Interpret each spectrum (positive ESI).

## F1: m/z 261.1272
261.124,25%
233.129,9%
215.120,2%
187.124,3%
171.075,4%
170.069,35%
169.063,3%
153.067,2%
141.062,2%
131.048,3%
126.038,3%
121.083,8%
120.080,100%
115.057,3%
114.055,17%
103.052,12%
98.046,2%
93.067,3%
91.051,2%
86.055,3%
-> Composition C14H17N2O3+; not identified further. Likely class: Carboxylic acids and derivatives. Confidence 1.00. Eluted at 1.6 min.
Annotated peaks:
  103.052 C3H7N2O2+
  114.055 C5H8NO2+
  120.080 C8H10N+
  233.129 C13H17N2O2+ (loss of CO)
  261.124 precursor

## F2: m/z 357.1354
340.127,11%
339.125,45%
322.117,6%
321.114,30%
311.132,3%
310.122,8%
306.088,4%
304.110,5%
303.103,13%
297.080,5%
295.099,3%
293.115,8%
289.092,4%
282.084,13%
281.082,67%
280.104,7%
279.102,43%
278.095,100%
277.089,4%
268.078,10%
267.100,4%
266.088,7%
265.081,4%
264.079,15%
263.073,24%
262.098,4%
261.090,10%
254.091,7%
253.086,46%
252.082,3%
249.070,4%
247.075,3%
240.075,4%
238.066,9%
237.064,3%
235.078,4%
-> Ion C20H21O6+, likely [M+H]+ of C20H20O6; structure open. Confidence 0.92. Eluted at 1.8 min.
Annotated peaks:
  235.078 C16H11O2+
  253.086 C16H13O3+
  261.090 C18H13O2+ (loss of C2H8O4)
  263.073 C17H11O3+ (loss of C3H10O3)
  277.089 C18H13O3+ (loss of C2H8O3)
  281.082 C17H13O4+ (loss of C3H8O2)
  293.115 C19H17O3+ (loss of CH2O2 + H2O)
  303.103 C20H15O3+ (loss of 3 H2O)
  321.114 C20H17O4+ (loss of 2 H2O)
  339.125 C20H19O5+ (loss of H2O)

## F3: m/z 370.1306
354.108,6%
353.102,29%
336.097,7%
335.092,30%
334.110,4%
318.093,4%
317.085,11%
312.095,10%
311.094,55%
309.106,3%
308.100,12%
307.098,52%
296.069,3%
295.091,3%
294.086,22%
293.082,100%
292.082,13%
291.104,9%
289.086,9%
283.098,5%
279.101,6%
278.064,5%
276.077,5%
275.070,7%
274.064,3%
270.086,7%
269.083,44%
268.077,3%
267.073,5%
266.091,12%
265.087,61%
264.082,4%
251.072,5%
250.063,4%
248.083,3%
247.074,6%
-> Ion C20H20NO6+, likely [M+H]+ of C20H19NO6; structure open. Confidence 0.90. Eluted at 1.8 min.
Annotated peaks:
  247.074 C17H11O2+
  251.072 C16H11O3+
  265.087 C17H13O3+
  269.083 C16H13O4+
  275.070 C18H11O3+ (loss of C2H9NO3)
  278.064 C13H12NO6+ (loss of C7H8)
  279.101 C18H15O3+ (loss of C2H5NO3)
  283.098 C17H15O4+ (loss of C3H5NO2)
  289.086 C19H13O3+ (loss of CH7NO3)
  291.104 C19H15O3+ (loss of CH5NO3)
  292.082 C14H14NO6+ (loss of C6H6)
  293.082 C18H13O4+ (loss of C2H7NO2)
  307.098 C19H15O4+ (loss of CH5NO2)
  311.094 C18H15O5+ (loss of C2H5NO)
  335.092 C20H15O5+ (loss of H2O + NH3)
  353.102 C20H17O6+ (loss of NH3)

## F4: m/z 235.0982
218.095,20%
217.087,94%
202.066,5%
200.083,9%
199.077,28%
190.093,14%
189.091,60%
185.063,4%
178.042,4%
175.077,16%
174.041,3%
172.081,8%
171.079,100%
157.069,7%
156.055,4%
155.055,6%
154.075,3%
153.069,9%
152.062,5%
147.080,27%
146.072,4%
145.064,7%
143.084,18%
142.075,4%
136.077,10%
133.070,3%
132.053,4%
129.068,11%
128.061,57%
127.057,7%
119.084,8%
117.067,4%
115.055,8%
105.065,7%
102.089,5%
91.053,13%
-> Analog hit: Dihydrocitrinone | Cc1c(O)c(C(=O)O)c(O)c2c1C(C)C(C)OC2=O | [M+H]+ | delta -31.9898 | -O2. 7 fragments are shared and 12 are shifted. Ion C13H15O4+, neutral C13H14O4. The link is tentative. Eluted at 1.9 min.
Annotated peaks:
  91.053 C7H7+
  115.055 C9H7+
  119.084 C9H11+
  143.084 C11H11+ (loss of C2H4O4)
  147.080 C10H11O+ (loss of C3H4O3)
  171.079 C12H11O+ (loss of CH2O2 + H2O)
  175.077 C11H11O2+ (loss of C2H4O2)
  189.091 C12H13O2+ (loss of CH2O2)
  199.077 C13H11O2+ (loss of 2 H2O)
  217.087 C13H13O3+ (loss of H2O)

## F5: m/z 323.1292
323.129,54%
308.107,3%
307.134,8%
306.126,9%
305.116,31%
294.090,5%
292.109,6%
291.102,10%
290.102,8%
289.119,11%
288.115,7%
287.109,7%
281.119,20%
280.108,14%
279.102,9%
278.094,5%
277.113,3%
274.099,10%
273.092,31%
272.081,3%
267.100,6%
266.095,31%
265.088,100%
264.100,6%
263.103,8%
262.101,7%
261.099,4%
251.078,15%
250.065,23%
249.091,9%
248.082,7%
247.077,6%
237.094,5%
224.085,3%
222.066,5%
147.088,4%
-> Composition C20H19O4+; not identified further. Confidence 0.95. Eluted at 1.9 min.
Annotated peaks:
  247.077 C17H11O2+ (loss of C3H8O2)
  249.091 C17H13O2+ (loss of C3H6O2)
  265.088 C17H13O3+ (loss of C3H6O)
  273.092 C19H13O2+ (loss of CH6O2)
  279.102 C18H15O3+ (loss of C2H4O)
  281.119 C18H17O3+ (loss of C2H2O)
  287.109 C20H15O2+ (loss of 2 H2O)
  291.102 C19H15O3+ (loss of CH4O)
  305.116 C20H17O3+ (loss of H2O)
  323.129 precursor

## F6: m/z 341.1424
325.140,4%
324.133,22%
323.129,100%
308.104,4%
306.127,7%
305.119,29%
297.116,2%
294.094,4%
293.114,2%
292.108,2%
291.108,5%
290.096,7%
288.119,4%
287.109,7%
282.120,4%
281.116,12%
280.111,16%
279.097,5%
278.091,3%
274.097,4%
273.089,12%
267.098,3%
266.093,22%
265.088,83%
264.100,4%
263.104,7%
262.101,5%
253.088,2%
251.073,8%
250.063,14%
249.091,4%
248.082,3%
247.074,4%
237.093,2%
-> Composition C20H21O5+; not identified further. Confidence 0.90. Eluted at 2.0 min.
Annotated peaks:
  251.073 C16H11O3+ (loss of C4H10O2)
  263.104 C18H15O2+ (loss of C2H6O3)
  265.088 C17H13O3+ (loss of C3H8O2)
  273.089 C19H13O2+ (loss of CH8O3)
  281.116 C18H17O3+ (loss of C2H4O2)
  287.109 C20H15O2+ (loss of 3 H2O)
  305.119 C20H17O3+ (loss of 2 H2O)
  323.129 C20H19O4+ (loss of H2O)

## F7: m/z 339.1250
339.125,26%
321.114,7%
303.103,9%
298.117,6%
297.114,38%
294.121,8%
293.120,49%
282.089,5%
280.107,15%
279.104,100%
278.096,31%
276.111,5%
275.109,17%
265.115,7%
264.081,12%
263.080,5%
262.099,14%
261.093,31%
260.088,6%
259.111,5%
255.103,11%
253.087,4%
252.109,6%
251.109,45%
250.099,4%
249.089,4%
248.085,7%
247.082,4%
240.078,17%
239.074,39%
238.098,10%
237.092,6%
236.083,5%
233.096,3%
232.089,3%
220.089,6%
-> Ion C20H19O5+, likely [M+H]+ of C20H18O5; structure open. Confidence 0.92. Eluted at 2.1 min.
Ranked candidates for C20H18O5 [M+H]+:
  COc1cccc2c1C1Oc3ccc4c(c3C2O1)C(=O)CC(C)(O)C4 (0.33)
  COc1cccc2c1C1OC2C23OC12C=CC1=C3C(=O)CC(C)(O)C1 (0.08)
  12-deoxo-12-hydroxy-8-O-methyltetrangomycin, COc1cccc2c1C(=O)c1ccc3c(c1C2O)C(=O)CC(C)(O)C3 (0.07)
  other (0.52)
Annotated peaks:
  237.092 C16H13O2+
  249.089 C17H13O2+ (loss of C3H6O3)
  251.109 C17H15O2+ (loss of C3H4O3)
  253.087 C16H13O3+ (loss of C4H6O2)
  255.103 C16H15O3+ (loss of C4H4O2)
  259.111 C19H15O+ (loss of CH4O4)
  261.093 C18H13O2+ (loss of C2H6O3)
  275.109 C19H15O2+ (loss of CH2O2 + H2O)
  279.104 C18H15O3+ (loss of C2H4O2)
  293.120 C19H17O3+ (loss of CH2O2)
  297.114 C18H17O4+ (loss of C2H2O)
  303.103 C20H15O3+ (loss of 2 H2O)
  321.114 C20H17O4+ (loss of H2O)
  339.125 precursor

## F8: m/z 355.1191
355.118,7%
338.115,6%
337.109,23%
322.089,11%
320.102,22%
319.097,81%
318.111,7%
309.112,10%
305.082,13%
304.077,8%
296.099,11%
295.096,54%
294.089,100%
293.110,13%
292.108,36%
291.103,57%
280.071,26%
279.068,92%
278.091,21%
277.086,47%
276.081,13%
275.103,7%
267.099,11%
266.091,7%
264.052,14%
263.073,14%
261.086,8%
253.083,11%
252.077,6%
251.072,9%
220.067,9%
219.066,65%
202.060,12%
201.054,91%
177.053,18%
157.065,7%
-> Composition C20H19O6+; not identified further. Confidence 0.99. Eluted at 2.2 min.
Annotated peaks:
  157.065 C11H9O+
  177.053 C10H9O3+
  201.054 C12H9O3+
  219.066 C12H11O4+
  251.072 C16H11O3+
  253.083 C16H13O3+
  263.073 C17H11O3+ (loss of C3H8O3)
  267.099 C17H15O3+ (loss of C3H4O3)
  277.086 C18H13O3+ (loss of C2H6O3)
  279.068 C17H11O4+ (loss of C3H8O2)
  291.103 C19H15O3+ (loss of CH2O2 + H2O)
  295.096 C18H15O4+ (loss of C2H4O2)
  305.082 C19H13O4+ (loss of CH6O2)
  309.112 C19H17O4+ (loss of CH2O2)
  319.097 C20H15O4+ (loss of 2 H2O)
  337.109 C20H17O5+ (loss of H2O)
  355.118 precursor

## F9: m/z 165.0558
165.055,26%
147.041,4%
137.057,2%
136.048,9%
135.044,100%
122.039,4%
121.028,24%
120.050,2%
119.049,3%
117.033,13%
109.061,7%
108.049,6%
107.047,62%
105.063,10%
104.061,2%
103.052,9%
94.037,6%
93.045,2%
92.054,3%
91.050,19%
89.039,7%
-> Composition C9H9O3+; not identified further. Confidence 1.00. Eluted at 2.2 min.
Annotated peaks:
  89.039 C7H5+ (loss of C2H4O3)
  117.033 C8H5O+ (loss of CH4O2)
  121.028 C7H5O2+ (loss of C2H4O)
  135.044 C8H7O2+ (loss of CH2O)
  165.055 precursor

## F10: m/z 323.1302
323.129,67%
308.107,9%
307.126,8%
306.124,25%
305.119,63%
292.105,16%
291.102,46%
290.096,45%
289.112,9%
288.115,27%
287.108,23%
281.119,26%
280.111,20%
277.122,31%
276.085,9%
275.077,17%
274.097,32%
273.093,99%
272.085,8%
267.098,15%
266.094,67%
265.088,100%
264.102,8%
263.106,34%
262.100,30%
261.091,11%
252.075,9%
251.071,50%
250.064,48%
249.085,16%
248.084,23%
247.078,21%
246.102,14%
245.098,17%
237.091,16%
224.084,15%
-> Composition C20H19O4+; not identified further. Confidence 0.95. Eluted at 2.3 min.
Annotated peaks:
  237.091 C16H13O2+ (loss of C4H6O2)
  245.098 C18H13O+ (loss of C2H6O3)
  247.078 C17H11O2+ (loss of C3H8O2)
  251.071 C16H11O3+ (loss of C4H8O)
  261.091 C18H13O2+ (loss of C2H6O2)
  263.106 C18H15O2+ (loss of C2H4O2)
  265.088 C17H13O3+ (loss of C3H6O)
  273.093 C19H13O2+ (loss of CH6O2)
  277.122 C19H17O2+ (loss of CH2O2)
  281.119 C18H17O3+ (loss of C2H2O)
  287.108 C20H15O2+ (loss of 2 H2O)
  291.102 C19H15O3+ (loss of CH4O)
  305.119 C20H17O3+ (loss of H2O)
  323.129 precursor

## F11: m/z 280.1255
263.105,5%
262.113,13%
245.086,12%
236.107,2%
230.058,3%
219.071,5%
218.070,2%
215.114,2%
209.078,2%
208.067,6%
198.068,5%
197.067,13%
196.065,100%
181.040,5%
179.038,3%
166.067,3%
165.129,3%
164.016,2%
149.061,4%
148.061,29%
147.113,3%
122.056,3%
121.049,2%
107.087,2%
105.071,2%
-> Ion C12H18N5OS+, likely [M+H]+ of C12H17N5OS; structure open. Confidence 0.93. Eluted at 2.4 min.
Annotated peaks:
  148.061 C6H6N5+
  196.065 C7H10N5S+ (loss of C5H8O)
  219.071 C10H11N4S+ (loss of C2H7NO)
  245.086 C12H13N4S+ (loss of H2O + NH3)
  262.113 C12H16N5S+ (loss of H2O)

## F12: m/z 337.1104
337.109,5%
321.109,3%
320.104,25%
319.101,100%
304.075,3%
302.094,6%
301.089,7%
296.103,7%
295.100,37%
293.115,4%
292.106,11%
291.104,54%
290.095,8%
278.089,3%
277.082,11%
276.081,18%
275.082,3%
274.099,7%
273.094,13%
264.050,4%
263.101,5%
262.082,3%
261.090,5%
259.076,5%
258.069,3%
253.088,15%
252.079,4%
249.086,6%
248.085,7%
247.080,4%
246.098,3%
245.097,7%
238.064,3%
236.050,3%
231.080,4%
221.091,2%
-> Neutral formula C20H16O5 ([M+H]+); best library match 3-hydroxy-8-methoxy-3-methyl-2,4-dihydrobenzo[a]anthracene-1,7,12-trione, SMILES COc1cccc2c1C(=O)c1ccc3c(c1C2=O)C(=O)CC(C)(O)C3. Regioisomers cannot be ruled out by MS2. Eluted at 2.5 min.
Annotated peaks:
  231.080 C17H11O+
  245.097 C18H13O+ (loss of C2H4O4)
  253.088 C16H13O3+ (loss of C4H4O2)
  259.076 C18H11O2+ (loss of C2H6O3)
  261.090 C18H13O2+ (loss of C2H4O3)
  273.094 C19H13O2+ (loss of CH2O2 + H2O)
  291.104 C19H15O3+ (loss of CH2O2)
  301.089 C20H13O3+ (loss of 2 H2O)
  337.109 precursor

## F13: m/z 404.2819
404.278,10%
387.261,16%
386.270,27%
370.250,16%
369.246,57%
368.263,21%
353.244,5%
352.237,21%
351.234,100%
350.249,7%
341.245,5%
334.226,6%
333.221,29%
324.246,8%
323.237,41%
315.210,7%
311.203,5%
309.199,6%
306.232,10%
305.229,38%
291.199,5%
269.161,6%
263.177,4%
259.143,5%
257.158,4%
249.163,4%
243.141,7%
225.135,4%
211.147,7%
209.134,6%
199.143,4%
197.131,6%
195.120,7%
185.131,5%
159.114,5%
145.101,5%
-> Composition C24H38NO4+; not identified further. Confidence 1.00. Eluted at 2.6 min.
Annotated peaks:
  145.101 C11H13+
  185.131 C14H17+
  197.131 C15H17+
  209.134 C16H17+
  211.147 C16H19+
  305.229 C23H29+ (loss of CH9NO4)
  311.203 C21H27O2+ (loss of C3H11NO2)
  315.210 C24H27+ (loss of H11NO4)
  323.237 C23H31O+ (loss of CH7NO3)
  333.221 C24H29O+ (loss of H9NO3)
  341.245 C23H33O2+ (loss of CH5NO2)
  350.249 C24H32NO+ (loss of 3 H2O)
  351.234 C24H31O2+ (loss of 2 H2O + NH3)
  368.263 C24H34NO2+ (loss of 2 H2O)
  369.246 C24H33O3+ (loss of H2O + NH3)
  386.270 C24H36NO3+ (loss of H2O)
  404.278 precursor

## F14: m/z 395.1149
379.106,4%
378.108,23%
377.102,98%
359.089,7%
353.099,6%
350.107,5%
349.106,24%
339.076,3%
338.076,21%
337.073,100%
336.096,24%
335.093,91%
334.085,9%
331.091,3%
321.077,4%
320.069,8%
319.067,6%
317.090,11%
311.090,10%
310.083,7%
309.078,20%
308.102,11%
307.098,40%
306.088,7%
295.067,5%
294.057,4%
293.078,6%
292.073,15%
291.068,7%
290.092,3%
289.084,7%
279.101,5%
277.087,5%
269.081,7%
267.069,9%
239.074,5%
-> Ion C22H19O7+, likely [M+H]+ of C22H18O7; structure open. Confidence 0.98. Eluted at 2.7 min.
Ranked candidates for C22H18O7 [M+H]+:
  COc1cccc2c1C(=O)c1c(cc3c(c1O)C(=O)CC(O)(CC(C)=O)C3)C2=O (in silico) (0.12)
  other (0.88)
Annotated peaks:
  269.081 C16H13O4+
  277.087 C18H13O3+
  279.101 C18H15O3+
  289.084 C19H13O3+
  291.068 C18H11O4+
  307.098 C19H15O4+ (loss of C3H4O3)
  309.078 C18H13O5+ (loss of C4H6O2)
  311.090 C18H15O5+ (loss of C4H4O2)
  321.077 C19H13O5+ (loss of C3H6O2)
  335.093 C20H15O5+ (loss of C2H4O2)
  337.073 C19H13O6+ (loss of C3H6O)
  349.106 C21H17O5+ (loss of CH2O2)
  353.099 C20H17O6+ (loss of C2H2O)
  359.089 C22H15O5+ (loss of 2 H2O)
  377.102 C22H17O6+ (loss of H2O)

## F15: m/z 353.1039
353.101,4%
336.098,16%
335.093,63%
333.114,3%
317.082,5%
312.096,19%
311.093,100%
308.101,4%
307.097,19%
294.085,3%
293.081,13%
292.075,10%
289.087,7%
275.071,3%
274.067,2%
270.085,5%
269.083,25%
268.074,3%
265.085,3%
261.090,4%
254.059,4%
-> 3,6-dihydroxy-8-methoxy-3-methyl-2,4-dihydrobenzo[a]anthracene-1,7,12-trione, C20H16O6, [M+H]+, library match (level 2). SMILES COc1cccc2c1C(=O)c1c(O)cc3c(c1C2=O)C(=O)CC(C)(O)C3. Eluted at 2.7 min.
Annotated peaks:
  261.090 C18H13O2+ (loss of C2H4O4)
  265.085 C17H13O3+ (loss of C3H4O3)
  269.083 C16H13O4+ (loss of C4H4O2)
  275.071 C18H11O3+ (loss of C2H6O3)
  289.087 C19H13O3+ (loss of CH2O2 + H2O)
  293.081 C18H13O4+ (loss of C2H4O2)
  307.097 C19H15O4+ (loss of CH2O2)
  311.093 C18H15O5+ (loss of C2H2O)
  317.082 C20H13O4+ (loss of 2 H2O)
  335.093 C20H15O5+ (loss of H2O)
  353.101 precursor

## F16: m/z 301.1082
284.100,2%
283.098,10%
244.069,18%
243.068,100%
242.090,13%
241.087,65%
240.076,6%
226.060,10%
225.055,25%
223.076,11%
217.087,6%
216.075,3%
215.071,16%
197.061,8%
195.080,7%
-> Ion C17H17O5+, likely [M+H]+ of C17H16O5; structure open. Confidence 0.95. Eluted at 3.0 min.
Ranked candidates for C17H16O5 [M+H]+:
  4-epi-julichrome Q10, CC(=O)C1c2cc3cccc(O)c3c(O)c2C(=O)CC1(C)O (0.21)
  CC(=O)CC1(O)CC(=O)c2c(cc3cccc(O)c3c2O)C1 (in silico) (0.07)
  other (0.72)
Annotated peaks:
  195.080 C14H11O+
  197.061 C13H9O2+
  215.071 C13H11O3+ (loss of C4H6O2)
  217.087 C13H13O3+ (loss of C4H4O2)
  223.076 C15H11O2+ (loss of C2H6O3)
  225.055 C14H9O3+ (loss of C3H8O2)
  241.087 C15H13O3+ (loss of C2H4O2)
  243.068 C14H11O4+ (loss of C3H6O)
  283.098 C17H15O4+ (loss of H2O)

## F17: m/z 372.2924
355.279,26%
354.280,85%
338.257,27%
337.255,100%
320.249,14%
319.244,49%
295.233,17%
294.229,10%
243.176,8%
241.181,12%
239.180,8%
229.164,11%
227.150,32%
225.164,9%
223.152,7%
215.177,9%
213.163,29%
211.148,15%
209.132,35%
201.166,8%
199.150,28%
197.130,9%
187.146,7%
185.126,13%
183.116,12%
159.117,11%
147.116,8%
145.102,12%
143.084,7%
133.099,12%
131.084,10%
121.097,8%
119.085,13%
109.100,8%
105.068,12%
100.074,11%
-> Level 3: related to the [M+H-2H2O]+ ion of glycocholic acid, CC(CCC(=O)NCC(=O)O)C1CCC2C3C(O)CC4CC(O)CCC4(C)C3CC(O)C12C, with -C2H2O2 (-58.0055 Da). (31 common, 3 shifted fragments) That gives C24H38NO2+. The formula is firmer than the structure. Eluted at 3.0 min.
Annotated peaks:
  119.085 C9H11+
  131.084 C10H11+
  133.099 C10H13+
  143.084 C11H11+
  145.102 C11H13+
  147.116 C11H15+
  159.117 C12H15+
  183.116 C14H15+
  187.146 C14H19+
  197.130 C15H17+
  199.150 C15H19+
  201.166 C15H21+
  211.148 C16H19+
  213.163 C16H21+
  215.177 C16H23+
  225.164 C17H21+
  239.180 C18H23+
  243.176 C17H23O+
  319.244 C24H31+ (loss of 2 H2O + NH3)
  337.255 C24H33O+ (loss of H2O + NH3)
  354.280 C24H36NO+ (loss of H2O)

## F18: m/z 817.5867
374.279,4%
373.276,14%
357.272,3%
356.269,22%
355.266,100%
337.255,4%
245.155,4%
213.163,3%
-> Composition C48H81O10+; not identified further. Confidence 1.00. Eluted at 3.4 min.
Ranked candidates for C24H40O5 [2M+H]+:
  cholic acid, CC(CCC(=O)O)C1CCC2C3C(O)CC4CC(O)CCC4(C)C3CC(O)C12C (0.30)
  other (0.70)
Annotated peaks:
  355.266 C24H35O2+
  373.276 C24H37O3+

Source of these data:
Source: Streptomyces sp. QL37
MS platform: microTOF LC
Preparation in this study: Culture extracts diluted 1:10 and analysed by microTOF LC-MS; media controls diluted 1:10 or 1:100.
This injection: genotype: knockout of lugOIV; medium: R5 medium
Title: Streptomyces species QL37 standards
